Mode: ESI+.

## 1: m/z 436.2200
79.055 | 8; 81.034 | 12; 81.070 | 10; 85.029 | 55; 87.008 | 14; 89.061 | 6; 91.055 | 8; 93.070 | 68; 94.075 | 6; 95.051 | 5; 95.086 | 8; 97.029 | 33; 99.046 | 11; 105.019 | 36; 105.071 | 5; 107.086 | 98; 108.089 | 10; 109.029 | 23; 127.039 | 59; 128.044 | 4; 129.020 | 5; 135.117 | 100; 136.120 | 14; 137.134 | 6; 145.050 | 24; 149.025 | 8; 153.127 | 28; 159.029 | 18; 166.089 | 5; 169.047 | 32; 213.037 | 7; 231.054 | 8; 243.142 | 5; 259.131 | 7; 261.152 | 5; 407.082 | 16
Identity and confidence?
C19H34NO10+; most likely C19H30O10 as [M+NH4]+. No structure assigned. It comes off at 166 s.
Peaks: m/z 79.055 C6H7+; m/z 81.034 C5H5O+; m/z 81.070 C6H9+; m/z 85.029 C4H5O2+; m/z 87.008 C3H3O3+; m/z 91.055 C7H7+; m/z 93.070 C7H9+; m/z 95.086 C7H11+; m/z 97.029 C5H5O2+; m/z 105.019 C3H5O4+; m/z 107.086 C8H11+; m/z 109.029 C6H5O2+; m/z 127.039 C6H7O3+; m/z 135.117 C10H15+; m/z 145.050 C6H9O4+; m/z 153.127 C10H17O+; m/z 159.029 C6H7O5+
Possible structures for C19H30O10 [M+NH4]+ (probability): CC(C)C1=CC(OC2OC(COC(=O)CC(=O)O)C(O)C(O)C2O)C(C)(O)CC1 0.11; CC(C)C1=C(OC2OC(COC(=O)CC(=O)O)C(O)C(O)C2O)CC(C)(O)CC1 0.04; something else 0.85

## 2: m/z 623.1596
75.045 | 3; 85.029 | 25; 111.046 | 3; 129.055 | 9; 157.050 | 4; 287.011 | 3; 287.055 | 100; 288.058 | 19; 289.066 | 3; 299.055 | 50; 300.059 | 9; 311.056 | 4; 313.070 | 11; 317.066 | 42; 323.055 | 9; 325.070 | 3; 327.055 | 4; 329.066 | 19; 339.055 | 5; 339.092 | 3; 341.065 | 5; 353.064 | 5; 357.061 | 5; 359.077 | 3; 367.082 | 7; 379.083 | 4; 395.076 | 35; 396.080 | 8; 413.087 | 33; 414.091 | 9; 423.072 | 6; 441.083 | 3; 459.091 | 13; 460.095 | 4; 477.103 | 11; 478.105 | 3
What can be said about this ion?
C28H31O16+; most likely C28H30O16 as [M+H]+. No structure assigned. It comes off at 166 s.
Peaks: m/z 85.029 C4H5O2+; m/z 129.055 C6H9O3+; m/z 157.050 C7H9O4+; m/z 287.055 C15H11O6+; m/z 299.055 C16H11O6+; m/z 313.070 C17H13O6+; m/z 317.066 C16H13O7+; m/z 323.055 C18H11O6+; m/z 329.066 C17H13O7+; m/z 339.055 C11H15O12+; m/z 341.065 C18H13O7+; m/z 357.061 C18H13O8+; m/z 367.082 C20H15O7+; m/z 395.076 C21H15O8+; m/z 413.087 C21H17O9+; m/z 459.091 C22H19O11+; m/z 477.103 C22H21O12+

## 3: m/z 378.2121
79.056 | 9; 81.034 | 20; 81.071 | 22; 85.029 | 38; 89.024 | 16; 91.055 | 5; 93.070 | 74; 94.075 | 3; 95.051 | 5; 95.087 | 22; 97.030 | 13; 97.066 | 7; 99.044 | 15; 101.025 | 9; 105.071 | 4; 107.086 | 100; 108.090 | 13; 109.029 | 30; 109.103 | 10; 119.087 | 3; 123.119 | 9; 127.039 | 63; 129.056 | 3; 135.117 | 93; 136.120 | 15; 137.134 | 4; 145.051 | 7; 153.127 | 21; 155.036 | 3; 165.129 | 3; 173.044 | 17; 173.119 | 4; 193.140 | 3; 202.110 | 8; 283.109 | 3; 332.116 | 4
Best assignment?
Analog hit: 2-(hydroxymethyl)-6-[4-(hydroxymethyl)-1-propan-2-ylcyclohex-3-en-1-yl]oxyoxane-3,4,5-triol | CC(C)C1(OC2OC(CO)C(O)C(O)C2O)CC=C(CO)CC1 | [M+NH4]+ | delta +27.9949 | +CO. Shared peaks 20, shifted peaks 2. Formula C17H28O8, [M+NH4]+. The formula is firmer than the structure. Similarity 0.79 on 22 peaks. It comes off at 166 s.
Peaks: m/z 81.034 C5H5O+; m/z 85.029 C4H5O2+; m/z 93.070 C7H9+; m/z 97.066 C6H9O+; m/z 107.086 C8H11+; m/z 109.029 C6H5O2+; m/z 127.039 C6H7O3+; m/z 135.117 C10H15+; m/z 145.051 C6H9O4+; m/z 153.127 C10H17O+; m/z 173.044 C7H9O5+

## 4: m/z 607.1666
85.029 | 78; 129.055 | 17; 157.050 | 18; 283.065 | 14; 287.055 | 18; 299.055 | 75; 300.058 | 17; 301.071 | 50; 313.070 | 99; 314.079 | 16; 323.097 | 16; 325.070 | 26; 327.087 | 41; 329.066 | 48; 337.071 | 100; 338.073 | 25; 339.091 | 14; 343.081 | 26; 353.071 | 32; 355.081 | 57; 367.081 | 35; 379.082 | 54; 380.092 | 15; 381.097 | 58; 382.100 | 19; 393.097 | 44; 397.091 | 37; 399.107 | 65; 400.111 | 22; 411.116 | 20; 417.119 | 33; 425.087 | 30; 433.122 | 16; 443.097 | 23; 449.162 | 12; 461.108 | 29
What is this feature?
C28H31O15+; most likely C28H30O15 as [M+H]+. No structure assigned. It comes off at 168 s.
Peaks: m/z 85.029 C4H5O2+; m/z 129.055 C6H9O3+; m/z 157.050 C7H9O4+; m/z 283.065 C9H15O10+; m/z 287.055 C15H11O6+; m/z 299.055 C16H11O6+; m/z 301.071 C16H13O6+; m/z 313.070 C17H13O6+; m/z 314.079 C17H14O6+•; m/z 323.097 C12H19O10+; m/z 325.070 C18H13O6+; m/z 327.087 C18H15O6+; m/z 329.066 C17H13O7+; m/z 337.071 C19H13O6+; m/z 339.091 C12H19O11+; m/z 343.081 C18H15O7+; m/z 353.071 C12H17O12+; m/z 355.081 C19H15O7+; m/z 367.081 C20H15O7+; m/z 379.082 C21H15O7+; m/z 381.097 C21H17O7+; m/z 393.097 C22H17O7+; m/z 397.091 C21H17O8+; m/z 399.107 C21H19O8+; m/z 411.116 C15H23O13+; m/z 417.119 C21H21O9+; m/z 425.087 C22H17O9+; m/z 443.097 C22H19O10+; m/z 449.162 C26H25O7+; m/z 461.108 C22H21O11+

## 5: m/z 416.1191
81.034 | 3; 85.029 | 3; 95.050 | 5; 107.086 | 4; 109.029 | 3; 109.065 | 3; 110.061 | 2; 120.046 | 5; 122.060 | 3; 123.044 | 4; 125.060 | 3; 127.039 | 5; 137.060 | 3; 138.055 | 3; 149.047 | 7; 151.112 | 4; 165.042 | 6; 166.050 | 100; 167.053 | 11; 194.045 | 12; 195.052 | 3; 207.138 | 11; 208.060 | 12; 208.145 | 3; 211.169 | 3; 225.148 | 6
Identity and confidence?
C17H22NO11+; most likely C17H21NO11 as [M+H]+. No structure assigned. It comes off at 169 s.
Peaks: m/z 95.050 C6H7O+; m/z 107.086 C8H11+; m/z 127.039 C6H7O3+; m/z 166.050 C8H8NO3+; m/z 194.045 C9H8NO4+; m/z 207.138 C13H19O2+; m/z 208.060 C10H10NO4+

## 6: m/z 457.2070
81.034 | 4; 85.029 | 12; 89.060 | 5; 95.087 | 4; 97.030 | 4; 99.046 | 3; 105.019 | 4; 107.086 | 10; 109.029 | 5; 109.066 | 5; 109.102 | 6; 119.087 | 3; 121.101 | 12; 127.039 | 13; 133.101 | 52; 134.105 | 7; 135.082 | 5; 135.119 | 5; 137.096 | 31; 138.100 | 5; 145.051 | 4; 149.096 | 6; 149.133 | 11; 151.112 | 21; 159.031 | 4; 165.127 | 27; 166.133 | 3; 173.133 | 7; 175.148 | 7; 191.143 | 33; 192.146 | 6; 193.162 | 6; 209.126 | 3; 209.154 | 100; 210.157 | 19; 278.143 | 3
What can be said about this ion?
Composition C22H33O10+; not identified further. It comes off at 172 s.
Peaks: m/z 81.034 C5H5O+; m/z 85.029 C4H5O2+; m/z 89.060 C4H9O2+; m/z 105.019 C3H5O4+; m/z 107.086 C8H11+; m/z 109.029 C6H5O2+; m/z 109.102 C8H13+; m/z 121.101 C9H13+; m/z 127.039 C6H7O3+; m/z 133.101 C10H13+; m/z 137.096 C9H13O+; m/z 149.096 C10H13O+; m/z 149.133 C11H17+; m/z 151.112 C10H15O+; m/z 165.127 C11H17O+; m/z 173.133 C13H17+; m/z 175.148 C13H19+; m/z 191.143 C13H19O+; m/z 209.154 C13H21O2+

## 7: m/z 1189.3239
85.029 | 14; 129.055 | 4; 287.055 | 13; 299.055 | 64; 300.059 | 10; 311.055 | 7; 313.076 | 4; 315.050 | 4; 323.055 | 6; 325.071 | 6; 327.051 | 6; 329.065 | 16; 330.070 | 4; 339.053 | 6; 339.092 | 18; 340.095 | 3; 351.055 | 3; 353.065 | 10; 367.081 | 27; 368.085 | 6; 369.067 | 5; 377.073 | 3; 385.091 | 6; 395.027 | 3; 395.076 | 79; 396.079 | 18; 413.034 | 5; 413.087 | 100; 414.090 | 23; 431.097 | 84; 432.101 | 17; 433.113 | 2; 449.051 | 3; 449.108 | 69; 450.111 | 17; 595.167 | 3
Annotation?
Composition C54H61O30+; not identified further. Likely class: Flavonoids. It comes off at 172 s.
Peaks: m/z 85.029 C4H5O2+; m/z 129.055 C6H9O3+; m/z 287.055 C15H11O6+; m/z 299.055 C16H11O6+; m/z 311.055 C17H11O6+; m/z 323.055 C18H11O6+; m/z 325.071 C18H13O6+; m/z 327.051 C17H11O7+; m/z 329.065 C17H13O7+; m/z 339.092 C12H19O11+; m/z 353.065 C19H13O7+; m/z 367.081 C20H15O7+; m/z 369.067 C12H17O13+; m/z 385.091 C20H17O8+; m/z 395.076 C21H15O8+; m/z 413.034 C16H13O13+; m/z 413.087 C21H17O9+; m/z 431.097 C21H19O10+; m/z 449.108 C21H21O11+

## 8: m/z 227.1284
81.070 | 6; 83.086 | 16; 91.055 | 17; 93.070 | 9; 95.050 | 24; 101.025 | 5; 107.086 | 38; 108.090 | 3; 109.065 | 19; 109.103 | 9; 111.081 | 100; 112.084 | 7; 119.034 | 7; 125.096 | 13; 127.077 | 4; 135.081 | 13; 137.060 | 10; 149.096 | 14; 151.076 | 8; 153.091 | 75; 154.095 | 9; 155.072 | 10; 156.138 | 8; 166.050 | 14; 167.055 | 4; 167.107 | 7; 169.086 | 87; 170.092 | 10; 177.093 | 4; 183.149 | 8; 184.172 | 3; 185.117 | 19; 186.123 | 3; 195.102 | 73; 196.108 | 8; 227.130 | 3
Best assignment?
Composition C12H19O4+; not identified further. It comes off at 173 s.
Peaks: m/z 81.070 C6H9+; m/z 83.086 C6H11+; m/z 91.055 C7H7+; m/z 93.070 C7H9+; m/z 95.050 C6H7O+; m/z 107.086 C8H11+; m/z 109.065 C7H9O+; m/z 111.081 C7H11O+; m/z 119.034 C4H7O4+; m/z 125.096 C8H13O+; m/z 135.081 C9H11O+; m/z 137.060 C8H9O2+; m/z 149.096 C10H13O+; m/z 151.076 C9H11O2+; m/z 153.091 C9H13O2+; m/z 167.107 C10H15O2+; m/z 169.086 C9H13O3+; m/z 185.117 C10H17O3+; m/z 195.102 C11H15O3+; m/z 227.130 C12H19O4+ precursor

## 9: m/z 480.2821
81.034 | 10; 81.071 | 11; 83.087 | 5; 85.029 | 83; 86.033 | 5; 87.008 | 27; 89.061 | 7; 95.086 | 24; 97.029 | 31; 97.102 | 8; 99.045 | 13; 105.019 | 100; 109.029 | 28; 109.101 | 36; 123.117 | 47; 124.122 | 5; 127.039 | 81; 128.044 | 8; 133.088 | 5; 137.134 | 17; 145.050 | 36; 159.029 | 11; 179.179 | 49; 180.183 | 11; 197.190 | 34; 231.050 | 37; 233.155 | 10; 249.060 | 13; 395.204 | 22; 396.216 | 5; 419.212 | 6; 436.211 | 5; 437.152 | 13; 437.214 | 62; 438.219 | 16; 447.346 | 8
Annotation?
C22H42NO10+; most likely C22H38O10 as [M+NH4]+. No structure assigned. It comes off at 174 s.
Peaks: m/z 81.034 C5H5O+; m/z 81.071 C6H9+; m/z 85.029 C4H5O2+; m/z 87.008 C3H3O3+; m/z 95.086 C7H11+; m/z 97.029 C5H5O2+; m/z 97.102 C7H13+; m/z 99.045 C5H7O2+; m/z 105.019 C3H5O4+; m/z 109.029 C6H5O2+; m/z 109.101 C8H13+; m/z 123.117 C9H15+; m/z 127.039 C6H7O3+; m/z 145.050 C6H9O4+; m/z 159.029 C6H7O5+; m/z 179.179 C13H23+; m/z 197.190 C13H25O+; m/z 231.050 C9H11O7+; m/z 233.155 C15H21O2+; m/z 249.060 C9H13O8+

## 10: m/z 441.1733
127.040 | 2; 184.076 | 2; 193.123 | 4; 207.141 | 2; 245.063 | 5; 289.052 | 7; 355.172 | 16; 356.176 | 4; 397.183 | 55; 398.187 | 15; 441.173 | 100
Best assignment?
C19H30NaO10+; most likely C19H30O10 as [M+Na]+. No structure assigned. It comes off at 175 s.
Peaks: m/z 193.123 C12H17O2+; m/z 245.063 C8H14NaO7+; m/z 355.172 C16H28NaO7+; m/z 397.183 C18H30NaO8+; m/z 441.173 C19H30NaO10+ precursor

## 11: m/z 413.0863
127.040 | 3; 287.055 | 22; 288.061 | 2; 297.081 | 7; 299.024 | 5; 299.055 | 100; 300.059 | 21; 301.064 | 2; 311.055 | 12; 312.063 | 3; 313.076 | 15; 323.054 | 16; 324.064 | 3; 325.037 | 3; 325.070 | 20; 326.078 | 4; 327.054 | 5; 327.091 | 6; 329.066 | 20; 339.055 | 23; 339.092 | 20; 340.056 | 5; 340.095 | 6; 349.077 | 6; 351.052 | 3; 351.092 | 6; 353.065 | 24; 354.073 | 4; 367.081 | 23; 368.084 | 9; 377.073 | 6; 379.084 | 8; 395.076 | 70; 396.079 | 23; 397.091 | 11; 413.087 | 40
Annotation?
Composition C21H17O9+; not identified further. It comes off at 175 s.
Peaks: m/z 287.055 C15H11O6+; m/z 299.055 C16H11O6+; m/z 311.055 C17H11O6+; m/z 323.054 C18H11O6+; m/z 325.070 C18H13O6+; m/z 329.066 C17H13O7+; m/z 353.065 C19H13O7+; m/z 367.081 C20H15O7+; m/z 395.076 C21H15O8+; m/z 413.087 C21H17O9+ precursor

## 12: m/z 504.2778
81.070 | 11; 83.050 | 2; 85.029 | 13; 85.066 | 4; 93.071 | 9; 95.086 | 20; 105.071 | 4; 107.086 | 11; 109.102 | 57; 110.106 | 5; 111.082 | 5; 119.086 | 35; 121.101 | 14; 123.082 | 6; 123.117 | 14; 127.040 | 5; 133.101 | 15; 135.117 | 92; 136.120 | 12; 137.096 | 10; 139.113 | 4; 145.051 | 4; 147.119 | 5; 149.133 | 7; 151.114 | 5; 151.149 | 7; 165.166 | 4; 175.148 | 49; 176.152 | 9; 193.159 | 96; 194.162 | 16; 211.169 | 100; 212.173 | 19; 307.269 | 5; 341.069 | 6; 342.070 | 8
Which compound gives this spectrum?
C24H42NO10+; most likely C24H38O10 as [M+NH4]+. No structure assigned. It comes off at 177 s.
Peaks: m/z 81.070 C6H9+; m/z 85.029 C4H5O2+; m/z 95.086 C7H11+; m/z 107.086 C8H11+; m/z 109.102 C8H13+; m/z 119.086 C9H11+; m/z 121.101 C9H13+; m/z 123.117 C9H15+; m/z 133.101 C10H13+; m/z 135.117 C10H15+; m/z 137.096 C9H13O+; m/z 149.133 C11H17+; m/z 151.149 C11H19+; m/z 175.148 C13H19+; m/z 193.159 C13H21O+; m/z 211.169 C13H23O2+

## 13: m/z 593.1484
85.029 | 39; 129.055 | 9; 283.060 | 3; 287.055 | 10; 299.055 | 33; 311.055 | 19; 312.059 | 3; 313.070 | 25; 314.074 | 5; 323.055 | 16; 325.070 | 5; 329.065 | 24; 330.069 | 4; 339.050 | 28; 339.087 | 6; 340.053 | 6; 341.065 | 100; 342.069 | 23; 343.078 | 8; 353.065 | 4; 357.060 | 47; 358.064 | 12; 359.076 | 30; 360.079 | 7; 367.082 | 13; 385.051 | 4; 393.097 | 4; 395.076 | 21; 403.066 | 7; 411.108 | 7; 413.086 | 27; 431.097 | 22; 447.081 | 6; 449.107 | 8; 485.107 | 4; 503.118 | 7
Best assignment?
C27H29O15+; most likely C27H28O15 as [M+H]+. No structure assigned. It comes off at 180 s.
Peaks: m/z 85.029 C4H5O2+; m/z 129.055 C6H9O3+; m/z 287.055 C15H11O6+; m/z 299.055 C16H11O6+; m/z 311.055 C17H11O6+; m/z 313.070 C17H13O6+; m/z 323.055 C18H11O6+; m/z 325.070 C18H13O6+; m/z 329.065 C17H13O7+; m/z 339.050 C18H11O7+; m/z 339.087 C19H15O6+; m/z 341.065 C18H13O7+; m/z 353.065 C19H13O7+; m/z 357.060 C18H13O8+; m/z 359.076 C18H15O8+; m/z 367.082 C20H15O7+; m/z 395.076 C21H15O8+; m/z 403.066 C19H15O10+; m/z 411.108 C22H19O8+; m/z 413.086 C21H17O9+; m/z 431.097 C21H19O10+; m/z 449.107 C21H21O11+; m/z 503.118 C24H23O12+

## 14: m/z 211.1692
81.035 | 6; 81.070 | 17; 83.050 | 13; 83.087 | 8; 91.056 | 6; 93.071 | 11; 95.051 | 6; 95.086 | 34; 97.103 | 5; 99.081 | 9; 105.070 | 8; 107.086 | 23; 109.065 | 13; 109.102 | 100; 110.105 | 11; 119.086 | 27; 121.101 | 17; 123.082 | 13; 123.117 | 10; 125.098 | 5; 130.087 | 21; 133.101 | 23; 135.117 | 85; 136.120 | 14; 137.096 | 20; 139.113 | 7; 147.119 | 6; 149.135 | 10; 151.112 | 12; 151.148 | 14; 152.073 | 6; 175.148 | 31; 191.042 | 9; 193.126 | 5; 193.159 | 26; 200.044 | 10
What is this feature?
Composition C13H23O2+; not identified further. It comes off at 180 s.
Peaks: m/z 81.070 C6H9+; m/z 83.050 C5H7O+; m/z 93.071 C7H9+; m/z 95.086 C7H11+; m/z 99.081 C6H11O+; m/z 105.070 C8H9+; m/z 107.086 C8H11+; m/z 109.065 C7H9O+; m/z 109.102 C8H13+; m/z 121.101 C9H13+; m/z 123.117 C9H15+; m/z 133.101 C10H13+; m/z 135.117 C10H15+; m/z 137.096 C9H13O+; m/z 151.112 C10H15O+; m/z 151.148 C11H19+; m/z 175.148 C13H19+; m/z 193.159 C13H21O+

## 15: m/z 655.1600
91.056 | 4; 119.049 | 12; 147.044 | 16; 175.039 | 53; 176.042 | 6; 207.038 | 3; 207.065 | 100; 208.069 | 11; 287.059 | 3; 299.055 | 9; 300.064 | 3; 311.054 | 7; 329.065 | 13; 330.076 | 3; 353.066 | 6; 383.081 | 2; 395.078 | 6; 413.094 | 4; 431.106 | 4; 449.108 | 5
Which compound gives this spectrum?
No confident match or formula. It comes off at 181 s.

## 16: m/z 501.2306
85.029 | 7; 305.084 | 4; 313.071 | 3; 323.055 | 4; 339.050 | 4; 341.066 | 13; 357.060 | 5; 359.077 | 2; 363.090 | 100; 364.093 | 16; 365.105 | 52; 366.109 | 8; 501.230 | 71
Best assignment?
C22H38NaO11+; most likely C22H38O11 as [M+Na]+. No structure assigned. It comes off at 182 s.
Peaks: m/z 85.029 C4H5O2+; m/z 305.084 C10H18NaO9+; m/z 363.090 C12H20NaO11+; m/z 365.105 C12H22NaO11+; m/z 501.230 C22H38NaO11+ precursor
Possible structures for C22H38O11 [M+Na]+ (probability): C=CC(C)(CCC=C(C)C)OC1OC(COC2OC(CO)C(O)C(O)C2O)C(O)C(O)C1O (in silico) 0.09; Jasminoside N, CC(C)=CCCC(C)=CCOC1OC(COC2OC(CO)C(O)C(O)C2O)C(O)C(O)C1O 0.06; C=CC(C)(CCC=C(C)C)OC1OC(CO)C(OC2OC(CO)C(O)C(O)C2O)C(O)C1O 0.06; something else 0.79

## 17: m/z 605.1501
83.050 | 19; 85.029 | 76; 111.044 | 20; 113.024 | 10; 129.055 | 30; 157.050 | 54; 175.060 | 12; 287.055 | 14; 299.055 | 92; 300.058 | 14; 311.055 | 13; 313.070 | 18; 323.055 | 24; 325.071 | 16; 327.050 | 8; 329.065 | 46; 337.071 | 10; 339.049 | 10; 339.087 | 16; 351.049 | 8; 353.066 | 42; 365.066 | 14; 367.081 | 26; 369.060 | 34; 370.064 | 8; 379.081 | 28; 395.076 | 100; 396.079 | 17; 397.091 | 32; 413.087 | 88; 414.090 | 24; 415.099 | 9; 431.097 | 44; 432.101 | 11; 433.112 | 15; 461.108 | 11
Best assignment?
C28H29O15+; most likely C28H28O15 as [M+H]+. No structure assigned. It comes off at 182 s.
Peaks: m/z 83.050 C5H7O+; m/z 85.029 C4H5O2+; m/z 111.044 C6H7O2+; m/z 113.024 C5H5O3+; m/z 129.055 C6H9O3+; m/z 157.050 C7H9O4+; m/z 175.060 C7H11O5+; m/z 287.055 C15H11O6+; m/z 299.055 C16H11O6+; m/z 311.055 C17H11O6+; m/z 313.070 C17H13O6+; m/z 323.055 C18H11O6+; m/z 325.071 C18H13O6+; m/z 327.050 C17H11O7+; m/z 329.065 C17H13O7+; m/z 337.071 C19H13O6+; m/z 339.049 C18H11O7+; m/z 339.087 C19H15O6+; m/z 351.049 C19H11O7+; m/z 353.066 C19H13O7+; m/z 365.066 C20H13O7+; m/z 367.081 C20H15O7+; m/z 369.060 C19H13O8+; m/z 379.081 C21H15O7+; m/z 395.076 C21H15O8+; m/z 397.091 C21H17O8+; m/z 413.087 C21H17O9+; m/z 431.097 C21H19O10+; m/z 433.112 C21H21O10+; m/z 461.108 C22H21O11+

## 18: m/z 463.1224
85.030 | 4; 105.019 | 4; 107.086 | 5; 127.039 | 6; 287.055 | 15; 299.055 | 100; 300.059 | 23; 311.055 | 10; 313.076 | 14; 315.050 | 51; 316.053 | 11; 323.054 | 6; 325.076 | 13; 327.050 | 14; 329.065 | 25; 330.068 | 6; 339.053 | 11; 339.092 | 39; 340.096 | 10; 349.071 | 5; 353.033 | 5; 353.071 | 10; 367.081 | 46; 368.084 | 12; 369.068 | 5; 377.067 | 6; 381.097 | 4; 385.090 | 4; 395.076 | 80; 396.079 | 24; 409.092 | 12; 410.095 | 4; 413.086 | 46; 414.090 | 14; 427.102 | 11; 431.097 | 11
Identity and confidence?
Composition C22H23O11+; not identified further. It comes off at 183 s.
Peaks: m/z 105.019 C3H5O4+; m/z 107.086 C8H11+; m/z 127.039 C6H7O3+; m/z 287.055 C15H11O6+; m/z 299.055 C16H11O6+; m/z 311.055 C17H11O6+; m/z 313.076 C10H17O11+; m/z 315.050 C16H11O7+; m/z 325.076 C11H17O11+; m/z 327.050 C17H11O7+; m/z 329.065 C17H13O7+; m/z 349.071 C20H13O6+; m/z 367.081 C20H15O7+; m/z 377.067 C21H13O7+; m/z 381.097 C21H17O7+; m/z 395.076 C21H15O8+; m/z 409.092 C22H17O8+; m/z 413.086 C21H17O9+; m/z 427.102 C22H19O9+; m/z 431.097 C21H19O10+

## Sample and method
Sample origin: Zea mays
MS platform: Q-Exactive
Health: infected
Method: Q-Exactive LC-MS/MS
Title: 3D-Maize I
